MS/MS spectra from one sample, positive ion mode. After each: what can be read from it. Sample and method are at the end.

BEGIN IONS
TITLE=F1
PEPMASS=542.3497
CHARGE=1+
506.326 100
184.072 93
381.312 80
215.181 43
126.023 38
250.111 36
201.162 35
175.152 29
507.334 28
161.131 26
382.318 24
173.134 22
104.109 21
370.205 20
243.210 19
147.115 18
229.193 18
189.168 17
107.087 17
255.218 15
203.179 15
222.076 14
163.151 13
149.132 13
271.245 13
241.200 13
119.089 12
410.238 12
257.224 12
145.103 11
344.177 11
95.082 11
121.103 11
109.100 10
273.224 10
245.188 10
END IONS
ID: C29H52NO6S+ fits the precursor and fragments; [M+H]+ of C29H51NO6S. Structure not assigned. Observed at 332 s.
Peak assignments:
- 109.100 C8H13+
- 119.089 C6H15S+
- 145.103 C8H17S+
- 149.132 C11H17+
- 161.131 C12H17+
- 173.134 C13H17+
- 175.152 C10H23S+
- 189.168 C11H25S+
- 203.179 C15H23+
- 215.181 C13H27S+
- 222.076 C11H12NO4+
- 229.193 C17H25+
- 241.200 C15H29S+
- 243.210 C18H27+
- 245.188 C17H25O+
- 250.111 C10H20NO4S+
- 257.224 C19H29+
- 271.245 C17H35S+
- 273.224 C16H33OS+
- 370.205 C19H32NO4S+
- 381.312 C27H41O+
- 410.238 C22H36NO4S+
- 506.326 C29H48NO4S+ (loss of 2 H2O)

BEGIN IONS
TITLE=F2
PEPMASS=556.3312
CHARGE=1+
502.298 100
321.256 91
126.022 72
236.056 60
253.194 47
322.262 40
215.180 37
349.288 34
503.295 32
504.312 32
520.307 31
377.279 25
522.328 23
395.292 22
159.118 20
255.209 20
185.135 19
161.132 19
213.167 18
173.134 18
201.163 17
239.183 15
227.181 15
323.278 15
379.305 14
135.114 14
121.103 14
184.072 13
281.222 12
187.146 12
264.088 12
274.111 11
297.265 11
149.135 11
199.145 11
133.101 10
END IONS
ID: Composition C29H50NO7S+; not identified further. Likely class: Steroids and steroid derivatives. Estimated probability 1.00. Observed at 309 s.
Peak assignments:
- 126.022 C2H8NO3S+
- 133.101 C10H13+
- 161.132 C12H17+
- 173.134 C13H17+
- 185.135 C11H21S+
- 201.163 C15H21+
- 213.167 C13H25S+
- 215.180 C16H23+
- 227.181 C14H27S+
- 236.056 C11H10NO5+
- 239.183 C15H27S+
- 253.194 C19H25+
- 255.209 C19H27+
- 274.111 C12H20NO4S+
- 323.278 C21H39S+
- 349.288 C26H37+
- 395.292 C27H39O2+
- 502.298 C29H44NO4S+ (loss of 3 H2O)
- 520.307 C29H46NO5S+ (loss of 2 H2O)

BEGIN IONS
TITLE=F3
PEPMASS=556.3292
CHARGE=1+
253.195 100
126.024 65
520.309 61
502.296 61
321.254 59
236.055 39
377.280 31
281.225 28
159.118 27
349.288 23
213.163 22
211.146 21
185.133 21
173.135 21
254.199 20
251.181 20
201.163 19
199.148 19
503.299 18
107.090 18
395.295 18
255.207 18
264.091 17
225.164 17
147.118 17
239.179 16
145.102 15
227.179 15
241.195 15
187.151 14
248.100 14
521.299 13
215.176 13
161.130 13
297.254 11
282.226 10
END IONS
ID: Composition C29H50NO7S+; not identified further. Estimated probability 1.00. Observed at 265 s.
Peak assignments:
- 145.102 C11H13+
- 147.118 C11H15+
- 159.118 C12H15+
- 173.135 C10H21S+
- 185.133 C14H17+
- 187.151 C11H23S+
- 199.148 C15H19+
- 201.163 C15H21+
- 211.146 C16H19+
- 213.163 C16H21+
- 225.164 C17H21+
- 227.179 C17H23+
- 236.055 C11H10NO5+
- 239.179 C18H23+
- 241.195 C18H25+
- 251.181 C16H27S+
- 253.195 C19H25+
- 264.091 C10H18NO5S+
- 281.225 C21H29+
- 349.288 C26H37+
- 377.280 C27H37O+
- 502.296 C29H44NO4S+ (loss of 3 H2O)
- 520.309 C29H46NO5S+ (loss of 2 H2O)

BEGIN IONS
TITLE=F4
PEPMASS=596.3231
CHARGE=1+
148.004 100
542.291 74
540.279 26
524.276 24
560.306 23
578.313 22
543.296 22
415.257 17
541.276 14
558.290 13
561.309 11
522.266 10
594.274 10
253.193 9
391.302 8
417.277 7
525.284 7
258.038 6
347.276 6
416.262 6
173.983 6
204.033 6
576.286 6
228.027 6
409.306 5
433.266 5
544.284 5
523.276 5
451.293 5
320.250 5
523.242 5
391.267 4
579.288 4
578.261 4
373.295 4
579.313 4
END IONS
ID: C29H51NO8S, [M+Na]+: CC12CCC(O)CC1CC(O)C1C2CC(O)C2(C)C(C(C)CCC(O)C(C)C(=O)NCCS(=O)(=O)O)CCC12 or an isomer (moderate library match). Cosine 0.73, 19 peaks. Observed at 275 s.
Peak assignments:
- 173.983 C3H5NNaO4S+
- 204.033 C7H10NO4S+
- 409.306 C26H42NaO2+
- 578.313 C29H49NNaO7S+ (loss of H2O)

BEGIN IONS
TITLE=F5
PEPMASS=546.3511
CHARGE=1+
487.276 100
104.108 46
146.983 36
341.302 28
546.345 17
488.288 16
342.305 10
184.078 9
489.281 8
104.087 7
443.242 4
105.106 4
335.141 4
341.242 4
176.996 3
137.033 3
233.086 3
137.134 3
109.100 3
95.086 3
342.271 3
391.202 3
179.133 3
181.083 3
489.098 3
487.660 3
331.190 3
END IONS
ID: Level 3: C26H54NO7P | [M+Na]+ | LPC 18:0 or isomer. Branching and the place of the chain on the backbone are not determined. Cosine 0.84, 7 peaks. Observed at 383 s.
Peak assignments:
- 95.086 C7H11+
- 104.108 C5H14NO+
- 109.100 C8H13+
- 146.983 C4H4O4P+
- 341.302 C21H41O3+
- 487.276 C23H45NaO7P+ (loss of C3H9N)

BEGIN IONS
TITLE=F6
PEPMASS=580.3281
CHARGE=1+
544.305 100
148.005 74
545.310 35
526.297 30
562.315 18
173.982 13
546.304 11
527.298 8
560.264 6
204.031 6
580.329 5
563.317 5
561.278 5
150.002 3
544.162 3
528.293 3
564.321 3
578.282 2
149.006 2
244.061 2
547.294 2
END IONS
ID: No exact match. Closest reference: Taurodeoxycholic acid, CC(CCC(=O)NCCS(=O)(=O)O)C1CCC2C3CCC4CC(O)CCC4(C)C3CC(O)C12C ([M+Na]+ 522.2860), shifted by +58.0419 (+C3H6O). That gives C29H51NO7S ([M+Na]+). The scaffold is a hypothesis. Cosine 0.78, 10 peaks. Observed at 289 s.
Peak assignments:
- 148.005 C2H7NNaO3S+
- 562.315 C29H49NNaO6S+ (loss of H2O)
- 580.329 C29H51NNaO7S+ (precursor)

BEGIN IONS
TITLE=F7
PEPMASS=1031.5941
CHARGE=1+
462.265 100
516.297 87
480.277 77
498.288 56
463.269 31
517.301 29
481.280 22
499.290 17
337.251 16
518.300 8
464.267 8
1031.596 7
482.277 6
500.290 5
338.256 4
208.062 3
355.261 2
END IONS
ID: Composition C52H91N2O14S2+; not identified further. Estimated probability 1.00. Observed at 261 s.

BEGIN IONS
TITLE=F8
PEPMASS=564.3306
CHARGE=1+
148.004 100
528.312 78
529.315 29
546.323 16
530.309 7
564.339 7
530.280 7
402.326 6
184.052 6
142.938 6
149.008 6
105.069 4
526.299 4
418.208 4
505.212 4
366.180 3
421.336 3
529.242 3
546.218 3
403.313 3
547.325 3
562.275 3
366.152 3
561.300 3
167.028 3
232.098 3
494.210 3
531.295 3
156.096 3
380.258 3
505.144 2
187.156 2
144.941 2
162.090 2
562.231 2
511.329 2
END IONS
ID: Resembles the [M+Na]+ spectrum of Taurodeoxycholic acid (CC(CCC(=O)NCCS(=O)(=O)O)C1CCC2C3CCC4CC(O)CCC4(C)C3CC(O)C12C, m/z 522.2860); the precursor differs by +C3H6. Likely C29H51NO6S, observed as [M+Na]+. The formula is firmer than the structure. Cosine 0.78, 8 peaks. Observed at 331 s.

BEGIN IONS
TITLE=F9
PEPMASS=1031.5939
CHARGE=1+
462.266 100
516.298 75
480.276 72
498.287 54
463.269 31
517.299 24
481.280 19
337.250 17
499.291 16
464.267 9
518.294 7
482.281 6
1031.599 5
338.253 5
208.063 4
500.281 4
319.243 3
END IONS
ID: Composition C52H91N2O14S2+; not identified further. Estimated probability 1.00. Observed at 259 s.

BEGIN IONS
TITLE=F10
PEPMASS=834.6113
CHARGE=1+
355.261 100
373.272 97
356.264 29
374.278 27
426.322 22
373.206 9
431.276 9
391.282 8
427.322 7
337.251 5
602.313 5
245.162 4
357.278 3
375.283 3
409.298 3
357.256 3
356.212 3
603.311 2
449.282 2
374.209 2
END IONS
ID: Composition C48H84NO10+; not identified further. Estimated probability 0.97. Observed at 298 s.
Peak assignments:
- 337.251 C24H33O+
- 355.261 C24H35O2+
- 373.206 C15H33O10+
- 373.272 C24H37O3+
- 391.282 C24H39O4+
- 426.322 C24H44NO5+
- 431.276 C26H39O5+

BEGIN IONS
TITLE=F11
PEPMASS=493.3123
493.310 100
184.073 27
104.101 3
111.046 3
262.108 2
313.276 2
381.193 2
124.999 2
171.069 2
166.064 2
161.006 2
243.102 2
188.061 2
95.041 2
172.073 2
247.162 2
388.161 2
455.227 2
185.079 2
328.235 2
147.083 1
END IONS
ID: Unknown. Observed at 369 s.

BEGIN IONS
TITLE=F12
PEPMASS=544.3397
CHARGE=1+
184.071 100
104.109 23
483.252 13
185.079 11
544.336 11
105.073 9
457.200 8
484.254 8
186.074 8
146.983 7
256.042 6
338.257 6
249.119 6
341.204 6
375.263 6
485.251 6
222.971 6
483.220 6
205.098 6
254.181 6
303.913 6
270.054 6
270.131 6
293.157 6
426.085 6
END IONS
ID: Composition C28H51NO7P+; not identified further. Likely class: Glycerophospholipids. Estimated probability 0.93. Observed at 351 s.
Peak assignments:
- 146.983 C4H4O4P+
- 185.079 C9H13O4+
- 205.098 C9H18O3P+
- 375.263 C20H40O4P+
- 544.336 C28H51NO7P+ (precursor)

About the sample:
Source given for the study: animalia
Acquired on: maXis
Preparation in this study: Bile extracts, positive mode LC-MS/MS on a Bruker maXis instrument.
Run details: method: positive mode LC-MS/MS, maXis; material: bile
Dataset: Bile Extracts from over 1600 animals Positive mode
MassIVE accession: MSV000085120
